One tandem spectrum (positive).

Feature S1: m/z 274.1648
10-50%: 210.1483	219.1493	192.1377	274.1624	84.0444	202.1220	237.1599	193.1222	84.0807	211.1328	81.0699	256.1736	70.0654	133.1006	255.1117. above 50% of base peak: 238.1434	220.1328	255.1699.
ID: Ion C13H24NO5+, likely [M+H]+ of C13H23NO5; structure open. Confidence 0.93. Retention time: 2.4 min.
Annotated peaks: 70.0654 C4H8N+; 81.0699 C6H9+ (loss of C7H15NO5); 84.0444 C4H6NO+ (loss of C9H18O4); 84.0807 C5H10N+ (loss of C8H14O5); 133.1006 C10H13+ (loss of C3H11NO5); 192.1377 C12H18NO+ (loss of CH6O4); 193.1222 C12H17O2+ (loss of CH7NO3); 202.1220 C13H16NO+ (loss of H8O4); 210.1483 C12H20NO2+ (loss of CH2O2 + H2O); 211.1328 C12H19O3+ (loss of CH5NO2); 220.1328 C13H18NO2+ (loss of 3 H2O); 238.1434 C13H20NO3+ (loss of 2 H2O); 274.1624 precursor

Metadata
Source: Mus musculus
MS platform: Q Exactive
Study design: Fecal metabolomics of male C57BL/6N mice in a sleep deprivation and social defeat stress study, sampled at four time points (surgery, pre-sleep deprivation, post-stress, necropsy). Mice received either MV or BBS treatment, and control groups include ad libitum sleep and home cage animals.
Treatment: MV
Latitude and longitude as deposited: 42.06 N, 87.67 W
Method: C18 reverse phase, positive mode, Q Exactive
Sleep: ad libitum
Material: stool
Time: pre sleep deprivation
Strain: C57BL/6N
Extract: methanol-water (1:1)
Title: ONR Primary - Stool
MassIVE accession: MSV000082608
